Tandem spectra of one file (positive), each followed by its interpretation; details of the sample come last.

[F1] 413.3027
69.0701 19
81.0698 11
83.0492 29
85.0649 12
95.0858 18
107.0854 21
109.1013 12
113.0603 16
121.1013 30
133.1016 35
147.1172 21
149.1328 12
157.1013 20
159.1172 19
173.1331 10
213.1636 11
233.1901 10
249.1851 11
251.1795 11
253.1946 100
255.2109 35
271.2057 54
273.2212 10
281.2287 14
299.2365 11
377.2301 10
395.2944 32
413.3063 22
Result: Main product ions: 271.2057 C19H27O+, 255.2109 C19H27+, 253.1946 C19H25+, 133.1016 C10H13+. Composition C27H41O3+; not identified further. Likely class: Steroids and steroid derivatives. It comes off at 320 s.

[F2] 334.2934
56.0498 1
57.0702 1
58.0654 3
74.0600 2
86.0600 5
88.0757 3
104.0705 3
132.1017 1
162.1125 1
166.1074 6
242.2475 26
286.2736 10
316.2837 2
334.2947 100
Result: Assigned ions: 286.2736 C17H36NO2+, 242.2475 C15H32NO+, 166.1074 C6H16NO4+, 86.0600 C4H8NO+. Composition C18H40NO4+; not identified further. Likely class: Organonitrogen compounds. It comes off at 321 s.

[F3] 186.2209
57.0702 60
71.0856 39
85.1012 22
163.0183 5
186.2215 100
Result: Peaks explained: 85.1012 C6H13+, 71.0856 C5H11+, 57.0702 C4H9+. Composition C12H28N+; not identified further. Likely class: Organonitrogen compounds. It comes off at 323 s.

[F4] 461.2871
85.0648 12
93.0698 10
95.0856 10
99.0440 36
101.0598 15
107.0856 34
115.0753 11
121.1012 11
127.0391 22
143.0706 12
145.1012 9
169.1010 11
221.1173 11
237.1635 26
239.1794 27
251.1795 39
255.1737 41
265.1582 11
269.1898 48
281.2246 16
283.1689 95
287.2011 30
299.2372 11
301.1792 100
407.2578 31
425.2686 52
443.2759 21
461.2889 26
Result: Fragments: 301.1792 C19H25O3+, 283.1689 C19H23O2+. Tentative composition C27H41O6+. Likely class: Steroids and steroid derivatives. It comes off at 323 s.

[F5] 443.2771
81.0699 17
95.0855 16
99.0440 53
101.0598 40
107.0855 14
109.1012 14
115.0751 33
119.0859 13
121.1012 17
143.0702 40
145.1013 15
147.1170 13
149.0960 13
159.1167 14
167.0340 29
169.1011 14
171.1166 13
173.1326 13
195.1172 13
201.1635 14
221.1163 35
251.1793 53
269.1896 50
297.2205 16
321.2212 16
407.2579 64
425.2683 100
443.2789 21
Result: Peaks explained: 425.2683 C27H37O4+, 407.2579 C27H35O3+, 251.1793 C19H23+, 99.0440 C5H7O2+. Composition C27H39O5+; not identified further. May be an in-source fragment of F4. It comes off at 323 s.

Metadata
Sample origin: Ovis aries
Mass spectrometer: Q Exactive
Sample: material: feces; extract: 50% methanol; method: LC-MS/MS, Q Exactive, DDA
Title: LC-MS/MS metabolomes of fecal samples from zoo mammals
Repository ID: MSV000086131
